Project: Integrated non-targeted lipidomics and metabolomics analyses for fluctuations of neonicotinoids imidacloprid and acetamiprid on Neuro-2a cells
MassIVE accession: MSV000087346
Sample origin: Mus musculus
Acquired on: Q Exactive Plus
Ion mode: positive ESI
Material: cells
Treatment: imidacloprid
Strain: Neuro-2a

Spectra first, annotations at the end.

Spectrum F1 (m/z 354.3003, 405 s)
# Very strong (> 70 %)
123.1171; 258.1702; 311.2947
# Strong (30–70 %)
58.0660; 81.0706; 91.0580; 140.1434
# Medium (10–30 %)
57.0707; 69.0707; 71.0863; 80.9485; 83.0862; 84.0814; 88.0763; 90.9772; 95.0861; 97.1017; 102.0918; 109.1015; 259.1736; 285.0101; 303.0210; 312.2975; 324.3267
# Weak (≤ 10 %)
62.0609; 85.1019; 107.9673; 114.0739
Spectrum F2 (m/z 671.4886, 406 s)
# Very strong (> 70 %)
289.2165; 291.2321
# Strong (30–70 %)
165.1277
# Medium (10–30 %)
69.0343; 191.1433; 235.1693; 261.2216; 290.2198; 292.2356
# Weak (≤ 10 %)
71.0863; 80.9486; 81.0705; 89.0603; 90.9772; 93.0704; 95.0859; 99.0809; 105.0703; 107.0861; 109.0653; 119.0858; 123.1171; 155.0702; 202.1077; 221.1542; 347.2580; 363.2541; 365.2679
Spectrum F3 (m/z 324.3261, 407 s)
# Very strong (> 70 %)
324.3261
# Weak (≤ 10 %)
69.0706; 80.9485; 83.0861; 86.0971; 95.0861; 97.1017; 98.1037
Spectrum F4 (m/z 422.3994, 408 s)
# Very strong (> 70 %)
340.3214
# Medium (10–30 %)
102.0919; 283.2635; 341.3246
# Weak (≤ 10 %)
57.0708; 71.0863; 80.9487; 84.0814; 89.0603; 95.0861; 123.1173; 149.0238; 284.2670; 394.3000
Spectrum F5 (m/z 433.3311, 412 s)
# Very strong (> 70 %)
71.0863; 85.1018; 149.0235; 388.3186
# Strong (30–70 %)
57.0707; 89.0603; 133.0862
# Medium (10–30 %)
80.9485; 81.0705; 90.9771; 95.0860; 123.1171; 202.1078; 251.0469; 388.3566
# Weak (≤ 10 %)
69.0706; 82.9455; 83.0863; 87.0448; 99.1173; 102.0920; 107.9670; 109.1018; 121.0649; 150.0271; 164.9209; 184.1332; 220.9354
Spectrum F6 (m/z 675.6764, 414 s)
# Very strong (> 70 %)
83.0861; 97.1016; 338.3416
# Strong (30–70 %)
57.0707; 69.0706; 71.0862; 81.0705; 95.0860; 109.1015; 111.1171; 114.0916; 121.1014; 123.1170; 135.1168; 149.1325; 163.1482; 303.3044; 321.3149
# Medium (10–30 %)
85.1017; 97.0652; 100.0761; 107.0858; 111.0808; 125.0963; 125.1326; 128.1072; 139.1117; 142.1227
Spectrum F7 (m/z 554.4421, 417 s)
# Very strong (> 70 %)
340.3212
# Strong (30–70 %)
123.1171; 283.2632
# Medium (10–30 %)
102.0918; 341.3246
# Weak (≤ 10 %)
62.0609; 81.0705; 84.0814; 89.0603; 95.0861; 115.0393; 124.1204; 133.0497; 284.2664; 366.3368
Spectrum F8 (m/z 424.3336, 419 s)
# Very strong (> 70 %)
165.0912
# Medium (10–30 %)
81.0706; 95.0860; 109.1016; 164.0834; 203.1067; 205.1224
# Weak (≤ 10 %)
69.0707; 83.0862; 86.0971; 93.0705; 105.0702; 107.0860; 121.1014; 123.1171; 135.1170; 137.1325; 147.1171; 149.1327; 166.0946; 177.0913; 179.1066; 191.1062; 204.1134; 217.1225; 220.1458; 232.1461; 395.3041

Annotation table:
F1 (354.3003): Ion formula C21H40NO3+; adduct and structure open.
Annotated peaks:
m/z 311.2947 C20H39O2+ loss of HNCO
m/z 109.1015 C8H13+
m/z 97.1017 C7H13+
m/z 95.0861 C7H11+
m/z 85.1019 C6H13+
m/z 83.0862 C6H11+
m/z 81.0706 C6H9+
m/z 71.0863 C5H11+
m/z 69.0707 C5H9+
m/z 57.0707 C4H9+
F2 (671.4886): Likely formula C41H66O7 ([M+H]+, ion C41H67O7+). Confidence 0.90.
Annotated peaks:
m/z 363.2541 C22H35O4+
m/z 347.2580 C22H35O3+
m/z 291.2321 C19H31O2+
m/z 289.2165 C19H29O2+
m/z 261.2216 C18H29O+
m/z 235.1693 C15H23O2+
m/z 221.1542 C14H21O2+
m/z 191.1433 C13H19O+
m/z 165.1277 C11H17O+
m/z 155.0702 C8H11O3+
m/z 119.0858 C9H11+
m/z 109.0653 C7H9O+
m/z 107.0861 C8H11+
m/z 105.0703 C8H9+
m/z 99.0809 C6H11O+
m/z 95.0859 C7H11+
m/z 93.0704 C7H9+
m/z 81.0705 C6H9+
m/z 71.0863 C5H11+
m/z 69.0343 C4H5O+
F3 (324.3261): Ion formula C21H42NO+; adduct and structure open.
Annotated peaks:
m/z 324.3261 precursor
m/z 97.1017 C7H13+
m/z 95.0861 C7H11+
m/z 86.0971 C5H12N+
m/z 83.0861 C6H11+
m/z 69.0706 C5H9+
Chance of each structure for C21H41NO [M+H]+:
0.39 1-piperidin-1-ylhexadecan-1-one, CCCCCCCCCCCCCCCC(=O)N1CCCCC1
0.61 other
F4 (422.3994): Ion formula C27H52NO2+; adduct and structure open.
Annotated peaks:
m/z 340.3214 C21H42NO2+ loss of C6H10
m/z 283.2635 C18H35O2+ loss of C9H17N
m/z 102.0919 C5H12NO+
F5 (433.3311): Ion formula C27H45O4+; adduct and structure open. Confidence 0.94.
Annotated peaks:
m/z 149.0235 C8H5O3+
m/z 121.0649 C8H9O+
m/z 109.1018 C8H13+
m/z 99.1173 C7H15+
m/z 95.0860 C7H11+
m/z 87.0448 C4H7O2+
m/z 85.1018 C6H13+
m/z 83.0863 C6H11+
m/z 81.0705 C6H9+
m/z 71.0863 C5H11+
m/z 69.0706 C5H9+
m/z 57.0707 C4H9+
Chance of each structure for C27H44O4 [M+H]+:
0.06 CC(CC(=O)OCC=CCO)C1CCC2C3CCC4CC(O)CCC4(C)C3CCC12C
0.05 Isolithocholic acid, acetate-methyl ester, COC(=O)CCC(C)C1CCC2C3CCC4CC(OC(C)=O)CCC4(C)C3CCC12C
0.04 CCC(C)C1CCC2C3C(OC(C)=O)CC4CC(OC(C)=O)CCC4(C)C3CCC12C
0.85 other
F6 (675.6764): Ion formula C44H87N2O2+; adduct and structure open.
Annotated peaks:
m/z 163.1482 C12H19+
m/z 149.1325 C11H17+
m/z 142.1227 C8H16NO+
m/z 139.1117 C9H15O+
m/z 135.1168 C10H15+
m/z 128.1072 C7H14NO+
m/z 125.1326 C9H17+
m/z 125.0963 C8H13O+
m/z 121.1014 C9H13+
m/z 114.0916 C6H12NO+
m/z 111.1171 C8H15+
m/z 111.0808 C7H11O+
m/z 109.1015 C8H13+
m/z 107.0858 C8H11+
m/z 100.0761 C5H10NO+
m/z 97.1016 C7H13+
m/z 97.0652 C6H9O+
m/z 95.0860 C7H11+
m/z 85.1017 C6H13+
m/z 83.0861 C6H11+
m/z 81.0705 C6H9+
m/z 71.0862 C5H11+
m/z 69.0706 C5H9+
m/z 57.0707 C4H9+
F7 (554.4421): Ion formula C32H60NO6+; adduct and structure open.
Annotated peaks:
m/z 366.3368 C23H44NO2+ loss of C9H16O4
m/z 340.3212 C21H42NO2+
m/z 283.2632 C18H35O2+
m/z 115.0393 C5H7O3+
m/z 102.0918 C5H12NO+
m/z 81.0705 C6H9+
F8 (424.3336): Precursor ion composition C29H44O2+; no structure assigned.
Annotated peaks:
m/z 205.1224 C13H17O2+
m/z 203.1067 C13H15O2+
m/z 165.0912 C10H13O2+
m/z 164.0834 C10H12O2+•
m/z 149.1327 C11H17+
m/z 135.1170 C10H15+
m/z 121.1014 C9H13+
m/z 109.1016 C8H13+
m/z 107.0860 C8H11+
m/z 95.0860 C7H11+
m/z 93.0705 C7H9+
m/z 81.0706 C6H9+
m/z 69.0707 C5H9+
